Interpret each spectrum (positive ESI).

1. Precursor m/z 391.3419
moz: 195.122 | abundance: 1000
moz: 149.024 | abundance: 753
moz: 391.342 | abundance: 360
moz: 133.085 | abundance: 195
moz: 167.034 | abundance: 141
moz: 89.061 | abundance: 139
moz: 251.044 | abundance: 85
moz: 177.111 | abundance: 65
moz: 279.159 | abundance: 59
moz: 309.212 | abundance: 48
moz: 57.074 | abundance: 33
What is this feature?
Ion C22H47O5+, likely [M+H]+ of C22H46O5; structure open. Class: Organooxygen compounds. (p = 0.92). RT 158 s.
Candidates for C22H46O5 [M+H]+, with the chance of each: 2-[2-[2-(2-tetradecoxyethoxy)ethoxy]ethoxy]ethanol, CCCCCCCCCCCCCCOCCOCCOCCOCCO: 38%; CCCCCCCCCCCCC(C)OCCOCCOCCOCCO (in silico): 3%; none of these: 59%
Peak assignments: m/z 391.342 precursor; m/z 195.122 C8H19O5+

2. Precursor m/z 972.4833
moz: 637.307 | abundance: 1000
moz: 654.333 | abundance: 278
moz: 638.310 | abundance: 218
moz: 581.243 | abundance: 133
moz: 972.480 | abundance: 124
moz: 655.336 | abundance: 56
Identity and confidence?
Unassigned. RT 160 s.

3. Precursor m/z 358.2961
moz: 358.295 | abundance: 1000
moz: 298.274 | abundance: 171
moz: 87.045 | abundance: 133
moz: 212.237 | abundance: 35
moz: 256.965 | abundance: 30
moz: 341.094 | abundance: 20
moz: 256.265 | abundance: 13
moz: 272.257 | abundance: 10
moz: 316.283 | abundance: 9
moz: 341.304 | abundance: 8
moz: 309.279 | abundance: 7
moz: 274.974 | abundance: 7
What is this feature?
Ion formula C20H40NO4+; adduct and structure open. (p = 0.99). RT 173 s.
Peak assignments: m/z 358.295 precursor; m/z 316.283 C18H38NO3+; m/z 298.274 C18H36NO2+; m/z 272.257 C16H34NO2+; m/z 256.265 C16H34NO+; m/z 212.237 C14H30N+; m/z 87.045 C4H7O2+

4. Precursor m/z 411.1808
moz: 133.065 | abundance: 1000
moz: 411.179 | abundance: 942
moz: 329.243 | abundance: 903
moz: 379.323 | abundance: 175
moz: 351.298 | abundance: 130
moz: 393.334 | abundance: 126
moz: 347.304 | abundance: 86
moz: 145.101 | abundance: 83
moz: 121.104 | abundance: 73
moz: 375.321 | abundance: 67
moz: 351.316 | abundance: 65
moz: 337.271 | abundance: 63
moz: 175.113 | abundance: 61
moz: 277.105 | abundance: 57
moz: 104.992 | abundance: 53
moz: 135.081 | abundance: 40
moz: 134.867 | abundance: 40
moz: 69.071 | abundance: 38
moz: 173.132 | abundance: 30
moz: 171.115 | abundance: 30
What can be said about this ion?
Not annotated. RT 184 s.

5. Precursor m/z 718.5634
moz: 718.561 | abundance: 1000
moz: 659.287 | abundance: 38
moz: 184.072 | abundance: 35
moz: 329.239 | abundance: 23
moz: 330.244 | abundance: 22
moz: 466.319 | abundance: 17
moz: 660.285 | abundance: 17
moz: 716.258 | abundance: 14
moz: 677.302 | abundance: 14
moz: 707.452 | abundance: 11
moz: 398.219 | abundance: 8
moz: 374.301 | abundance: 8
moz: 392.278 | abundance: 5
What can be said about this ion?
No annotation. RT 195 s.

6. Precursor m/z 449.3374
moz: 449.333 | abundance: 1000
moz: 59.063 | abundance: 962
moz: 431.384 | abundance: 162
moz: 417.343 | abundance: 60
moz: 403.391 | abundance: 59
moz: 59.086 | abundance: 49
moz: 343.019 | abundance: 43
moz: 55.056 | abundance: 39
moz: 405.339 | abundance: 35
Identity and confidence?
Unknown. RT 216 s.

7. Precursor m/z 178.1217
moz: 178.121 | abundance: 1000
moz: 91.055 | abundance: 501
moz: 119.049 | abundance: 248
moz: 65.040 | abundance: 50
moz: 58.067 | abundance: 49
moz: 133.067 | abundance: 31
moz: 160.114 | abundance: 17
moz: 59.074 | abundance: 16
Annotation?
Ion formula C11H16NO+; adduct and structure open. (p = 0.99). RT 217 s.
Candidates for C11H16NO [M]+, with the chance of each: (2-formylphenyl)methyl-trimethylazanium, C[N+](C)(C)Cc1ccccc1C=O: 38%; (4-formylphenyl)methyl-trimethylazanium, C[N+](C)(C)Cc1ccc(C=O)cc1: 25%; trimethyl-(2-oxo-1-phenylethyl)azanium, C[N+](C)(C)C(C=O)c1ccccc1: 5%; trimethyl(phenacyl)azanium, C[N+](C)(C)CC(=O)c1ccccc1: 5%; none of these: 27%
Peak assignments: m/z 178.121 precursor; m/z 119.049 C8H7O+; m/z 91.055 C7H7+

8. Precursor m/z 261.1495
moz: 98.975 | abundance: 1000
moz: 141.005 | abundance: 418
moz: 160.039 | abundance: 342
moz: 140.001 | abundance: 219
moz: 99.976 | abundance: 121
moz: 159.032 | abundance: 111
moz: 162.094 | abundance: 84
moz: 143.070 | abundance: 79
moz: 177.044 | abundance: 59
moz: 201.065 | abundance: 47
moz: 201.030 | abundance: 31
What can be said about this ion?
Not annotated. RT 222 s.

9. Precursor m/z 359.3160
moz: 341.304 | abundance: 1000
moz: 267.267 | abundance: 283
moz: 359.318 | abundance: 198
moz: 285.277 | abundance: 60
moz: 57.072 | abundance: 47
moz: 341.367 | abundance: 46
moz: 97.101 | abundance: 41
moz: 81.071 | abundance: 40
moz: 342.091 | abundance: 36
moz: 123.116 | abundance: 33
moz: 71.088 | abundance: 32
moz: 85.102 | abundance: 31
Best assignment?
Ion formula C21H43O4+; adduct and structure open. Class: Glycerolipids. (p = 1.00). RT 223 s.
Peak assignments: m/z 359.318 precursor; m/z 341.304 C21H41O3+; m/z 285.277 C18H37O2+; m/z 267.267 C18H35O+; m/z 97.101 C7H13+; m/z 81.071 C6H9+

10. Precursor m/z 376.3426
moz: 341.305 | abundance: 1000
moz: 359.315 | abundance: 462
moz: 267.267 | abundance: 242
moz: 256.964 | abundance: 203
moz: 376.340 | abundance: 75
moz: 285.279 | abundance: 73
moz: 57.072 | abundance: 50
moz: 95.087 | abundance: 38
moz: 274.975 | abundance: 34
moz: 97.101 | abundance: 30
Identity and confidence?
Ion C21H46NO4+, likely [M+NH4]+ of C21H42O4; structure open. Class: Glycerolipids. (p = 0.99). RT 223 s.
Peak assignments: m/z 376.340 precursor; m/z 359.315 C21H43O4+; m/z 341.305 C21H41O3+; m/z 285.279 C18H37O2+; m/z 267.267 C18H35O+

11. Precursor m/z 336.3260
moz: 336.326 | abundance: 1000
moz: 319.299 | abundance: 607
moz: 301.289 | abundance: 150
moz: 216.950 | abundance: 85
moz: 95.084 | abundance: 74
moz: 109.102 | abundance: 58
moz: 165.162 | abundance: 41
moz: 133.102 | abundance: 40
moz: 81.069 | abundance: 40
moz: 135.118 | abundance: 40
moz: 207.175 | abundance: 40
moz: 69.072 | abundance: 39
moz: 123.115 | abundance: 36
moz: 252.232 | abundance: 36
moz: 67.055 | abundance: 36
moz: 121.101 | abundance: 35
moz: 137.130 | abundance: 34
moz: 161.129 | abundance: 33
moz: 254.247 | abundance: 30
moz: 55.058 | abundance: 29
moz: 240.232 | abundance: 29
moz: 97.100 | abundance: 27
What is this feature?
Ion formula C22H42NO+; adduct and structure open. (p = 0.99). RT 233 s.
Peak assignments: m/z 336.326 precursor; m/z 319.299 C22H39O+; m/z 301.289 C22H37+; m/z 254.247 C16H32NO+; m/z 252.232 C16H30NO+; m/z 240.232 C15H30NO+; m/z 207.175 C14H23O+; m/z 133.102 C10H13+; m/z 121.101 C9H13+; m/z 109.102 C8H13+; m/z 97.100 C7H13+; m/z 95.084 C7H11+; m/z 81.069 C6H9+; m/z 67.055 C5H7+

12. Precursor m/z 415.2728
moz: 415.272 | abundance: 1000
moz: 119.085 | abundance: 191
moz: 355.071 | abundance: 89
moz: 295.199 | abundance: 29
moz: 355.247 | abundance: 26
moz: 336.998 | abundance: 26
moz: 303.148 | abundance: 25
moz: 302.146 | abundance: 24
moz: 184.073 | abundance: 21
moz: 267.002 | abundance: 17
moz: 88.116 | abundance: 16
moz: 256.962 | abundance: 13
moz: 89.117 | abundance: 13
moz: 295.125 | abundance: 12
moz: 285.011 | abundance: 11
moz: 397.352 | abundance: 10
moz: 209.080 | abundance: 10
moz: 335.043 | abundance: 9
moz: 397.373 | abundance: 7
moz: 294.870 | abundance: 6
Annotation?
Not annotated. RT 236 s.

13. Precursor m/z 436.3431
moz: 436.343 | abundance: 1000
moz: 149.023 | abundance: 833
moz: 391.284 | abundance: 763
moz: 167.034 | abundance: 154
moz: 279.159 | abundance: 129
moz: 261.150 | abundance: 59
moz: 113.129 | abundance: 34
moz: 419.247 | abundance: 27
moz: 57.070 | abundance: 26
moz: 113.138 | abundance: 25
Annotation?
Ion C26H46NO4+, likely [M+NH4]+ of C26H42O4; structure open. Class: Benzene and substituted derivatives. (p = 0.94). RT 246 s.
Peak assignments: m/z 436.343 precursor; m/z 391.284 C24H39O4+; m/z 279.159 C16H23O4+; m/z 167.034 C8H7O4+; m/z 149.023 C8H5O3+

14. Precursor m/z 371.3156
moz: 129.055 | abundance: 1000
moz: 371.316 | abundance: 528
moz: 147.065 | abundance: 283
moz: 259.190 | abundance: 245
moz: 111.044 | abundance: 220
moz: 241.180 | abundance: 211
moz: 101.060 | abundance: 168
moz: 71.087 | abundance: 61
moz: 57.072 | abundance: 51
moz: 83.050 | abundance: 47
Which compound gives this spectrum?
Ion C22H43O4+, likely [M+H]+ of C22H42O4; structure open. Class: Fatty Acyls. (p = 0.99). RT 254 s.
Candidates for C22H42O4 [M+H]+, with the chance of each: Di(2-ethylhexyl) adipate, CCCCC(CC)COC(=O)CCCCC(=O)OCC(CC)CCCC: 30%; Dioctyl adipate, CCCCCCCCOC(=O)CCCCC(=O)OCCCCCCCC: 12%; bis(6-methylheptyl) hexanedioate, CC(C)CCCCCOC(=O)CCCCC(=O)OCCCCCC(C)C: 4%; none of these: 54%
Peak assignments: m/z 371.316 precursor; m/z 259.190 C14H27O4+; m/z 241.180 C14H25O3+; m/z 147.065 C6H11O4+; m/z 129.055 C6H9O3+; m/z 111.044 C6H7O2+; m/z 101.060 C5H9O2+; m/z 83.050 C5H7O+; m/z 71.087 C5H11+

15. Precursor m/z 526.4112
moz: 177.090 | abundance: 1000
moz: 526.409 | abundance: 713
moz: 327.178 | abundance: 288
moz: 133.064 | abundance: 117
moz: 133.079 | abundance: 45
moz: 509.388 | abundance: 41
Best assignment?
Formula C30H55NO6 ([M+H]+), rings plus double bonds: 4. No structure assigned. RT 255 s.
Peak assignments: m/z 526.409 precursor; m/z 509.388 C30H53O6+; m/z 327.178 C17H27O6+; m/z 177.090 C11H13O2+; m/z 133.064 C9H9O+

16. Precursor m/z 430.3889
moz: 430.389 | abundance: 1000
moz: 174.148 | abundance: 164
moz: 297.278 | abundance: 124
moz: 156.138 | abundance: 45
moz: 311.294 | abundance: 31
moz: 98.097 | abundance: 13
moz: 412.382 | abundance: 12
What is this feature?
Ion formula C25H52NO4+; adduct and structure open. Class: Fatty Acyls. (p = 1.00). RT 261 s.
Peak assignments: m/z 430.389 precursor; m/z 412.382 C25H50NO3+; m/z 311.294 C20H39O2+; m/z 297.278 C19H37O2+; m/z 174.148 C9H20NO2+; m/z 156.138 C9H18NO+; m/z 98.097 C6H12N+

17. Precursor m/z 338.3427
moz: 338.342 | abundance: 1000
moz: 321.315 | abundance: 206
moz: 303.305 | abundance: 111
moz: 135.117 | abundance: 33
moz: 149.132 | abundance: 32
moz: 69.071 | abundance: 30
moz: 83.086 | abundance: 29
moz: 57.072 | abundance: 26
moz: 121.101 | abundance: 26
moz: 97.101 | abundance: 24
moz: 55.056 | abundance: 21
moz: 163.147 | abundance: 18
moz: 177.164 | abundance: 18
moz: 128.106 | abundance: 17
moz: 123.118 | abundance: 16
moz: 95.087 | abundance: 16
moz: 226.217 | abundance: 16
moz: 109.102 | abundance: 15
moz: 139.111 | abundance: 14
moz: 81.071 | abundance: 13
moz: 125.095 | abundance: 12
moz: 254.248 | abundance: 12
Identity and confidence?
C22H43NO, seen as [M+H]+: FA 22:1 amide. Compound class: fatty acid amide. RT 271 s.
Peak assignments: m/z 338.342 precursor; m/z 321.315 C22H41O+; m/z 303.305 C22H39+; m/z 254.248 C16H32NO+; m/z 226.217 C14H28NO+; m/z 177.164 C13H21+; m/z 163.147 C12H19+; m/z 149.132 C11H17+; m/z 139.111 C9H15O+; m/z 135.117 C10H15+; m/z 128.106 C7H14NO+; m/z 125.095 C8H13O+; m/z 123.118 C9H15+; m/z 121.101 C9H13+; m/z 109.102 C8H13+; m/z 97.101 C7H13+; m/z 95.087 C7H11+; m/z 83.086 C6H11+; m/z 81.071 C6H9+

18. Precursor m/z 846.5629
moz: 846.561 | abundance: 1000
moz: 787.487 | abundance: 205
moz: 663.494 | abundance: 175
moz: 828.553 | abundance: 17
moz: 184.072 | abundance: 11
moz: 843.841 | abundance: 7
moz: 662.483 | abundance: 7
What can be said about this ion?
[M+Na]+ of PC 38:5;O, C46H82NO9P. (p = 0.93). RT 273 s.
Peak assignments: m/z 846.561 precursor; m/z 828.553 C46H80NNaO8P+; m/z 787.487 C43H73NaO9P+

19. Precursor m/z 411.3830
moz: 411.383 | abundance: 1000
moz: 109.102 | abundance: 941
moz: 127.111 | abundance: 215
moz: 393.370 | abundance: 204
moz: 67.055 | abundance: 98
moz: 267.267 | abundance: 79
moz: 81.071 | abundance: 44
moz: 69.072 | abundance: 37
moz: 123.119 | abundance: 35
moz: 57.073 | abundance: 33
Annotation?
Ion formula C26H51O3+; adduct and structure open. Class: Fatty Acyls. (p = 1.00). RT 276 s.
Peak assignments: m/z 411.383 precursor; m/z 393.370 C26H49O2+; m/z 267.267 C18H35O+; m/z 127.111 C8H15O+; m/z 109.102 C8H13+; m/z 81.071 C6H9+; m/z 67.055 C5H7+

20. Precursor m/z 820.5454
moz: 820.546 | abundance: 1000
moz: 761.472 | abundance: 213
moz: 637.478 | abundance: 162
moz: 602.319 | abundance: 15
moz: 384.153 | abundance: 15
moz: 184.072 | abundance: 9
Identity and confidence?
Ion C44H80NNaO9P+, likely [M+Na]+ of C44H80NO9P; structure open. Class: Glycerophospholipids. (p = 0.91). RT 278 s.
Peak assignments: m/z 820.546 precursor; m/z 761.472 C41H71NaO9P+

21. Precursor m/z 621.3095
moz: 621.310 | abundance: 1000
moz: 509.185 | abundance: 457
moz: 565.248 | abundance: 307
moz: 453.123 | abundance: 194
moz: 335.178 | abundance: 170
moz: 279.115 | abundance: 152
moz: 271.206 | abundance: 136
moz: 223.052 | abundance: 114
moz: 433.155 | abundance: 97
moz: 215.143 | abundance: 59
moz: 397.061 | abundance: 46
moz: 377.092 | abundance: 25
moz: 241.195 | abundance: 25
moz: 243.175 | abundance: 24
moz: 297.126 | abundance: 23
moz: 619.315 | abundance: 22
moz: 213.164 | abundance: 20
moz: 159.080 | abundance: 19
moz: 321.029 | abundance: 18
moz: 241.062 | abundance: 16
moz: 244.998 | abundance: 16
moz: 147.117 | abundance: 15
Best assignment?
Ion C33H51O7P2+, likely [M+H]+ of C33H50O7P2; structure open. Class: Benzene and substituted derivatives. (p = 0.96). RT 279 s.
Candidates for C33H50O7P2 [M+H]+, with the chance of each: CC(C)(C)c1ccc(OP2OCC3(CO2)COP(=O)(Oc2ccc(C(C)(C)C)cc2C(C)(C)C)OC3)c(C(C)(C)C)c1: 30%; CC(C)(C)c1ccc(OP2(=O)OCC3(CO2)COP(=O)(c2ccc(C(C)(C)C)cc2C(C)(C)C)OC3)c(C(C)(C)C)c1 (in silico): 4%; none of these: 66%
Peak assignments: m/z 621.310 precursor; m/z 565.248 C29H43O7P2+; m/z 509.185 C25H35O7P2+; m/z 453.123 C21H27O7P2+; m/z 433.155 C19H31O7P2+; m/z 397.061 C17H19O7P2+; m/z 377.092 C15H23O7P2+; m/z 271.206 C19H27O+; m/z 243.175 C17H23O+; m/z 241.195 C18H25+; m/z 223.052 C11H12O3P+; m/z 215.143 C15H19O+; m/z 213.164 C16H21+; m/z 159.080 C11H11O+

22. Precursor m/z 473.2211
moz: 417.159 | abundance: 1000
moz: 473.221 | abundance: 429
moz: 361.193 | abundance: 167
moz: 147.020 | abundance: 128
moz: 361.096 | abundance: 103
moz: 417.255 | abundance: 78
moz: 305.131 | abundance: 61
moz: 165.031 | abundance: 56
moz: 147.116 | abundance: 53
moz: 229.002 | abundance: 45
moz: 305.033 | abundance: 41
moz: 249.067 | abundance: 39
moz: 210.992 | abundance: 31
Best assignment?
No confident match or formula. RT 281 s.

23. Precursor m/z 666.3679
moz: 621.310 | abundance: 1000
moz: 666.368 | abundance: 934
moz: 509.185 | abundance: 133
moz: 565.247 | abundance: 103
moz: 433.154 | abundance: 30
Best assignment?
No confident match or formula. RT 282 s.

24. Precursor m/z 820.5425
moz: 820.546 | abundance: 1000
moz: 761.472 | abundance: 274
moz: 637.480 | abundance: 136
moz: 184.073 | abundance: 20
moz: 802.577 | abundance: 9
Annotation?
Ion C44H80NNaO9P+, likely [M+Na]+ of C44H80NO9P; structure open. Class: Glycerophospholipids. (p = 0.92). RT 301 s.
Peak assignments: m/z 820.546 precursor; m/z 761.472 C41H71NaO9P+

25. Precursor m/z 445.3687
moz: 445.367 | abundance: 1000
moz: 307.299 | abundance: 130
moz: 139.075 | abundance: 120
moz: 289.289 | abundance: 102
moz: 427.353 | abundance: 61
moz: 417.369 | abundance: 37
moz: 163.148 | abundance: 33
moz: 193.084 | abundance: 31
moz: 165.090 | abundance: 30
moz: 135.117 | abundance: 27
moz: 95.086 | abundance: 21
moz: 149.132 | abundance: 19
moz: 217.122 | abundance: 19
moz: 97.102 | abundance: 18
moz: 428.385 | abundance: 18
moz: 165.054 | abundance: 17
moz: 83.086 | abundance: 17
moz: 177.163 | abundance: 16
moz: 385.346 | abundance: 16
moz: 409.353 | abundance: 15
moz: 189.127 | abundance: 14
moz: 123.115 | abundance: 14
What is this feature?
Ion formula C29H49O3+; adduct and structure open. (p = 0.98). RT 305 s.
Peak assignments: m/z 445.367 precursor; m/z 427.353 C29H47O2+; m/z 385.346 C27H45O+; m/z 307.299 C21H39O+; m/z 289.289 C21H37+; m/z 217.122 C14H17O2+; m/z 193.084 C11H13O3+; m/z 189.127 C13H17O+; m/z 177.163 C13H21+; m/z 165.090 C10H13O2+; m/z 165.054 C9H9O3+; m/z 163.148 C12H19+; m/z 149.132 C11H17+; m/z 139.075 C8H11O2+; m/z 135.117 C10H15+; m/z 97.102 C7H13+; m/z 95.086 C7H11+; m/z 83.086 C6H11+

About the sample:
Run details: run type: pooled QC
Data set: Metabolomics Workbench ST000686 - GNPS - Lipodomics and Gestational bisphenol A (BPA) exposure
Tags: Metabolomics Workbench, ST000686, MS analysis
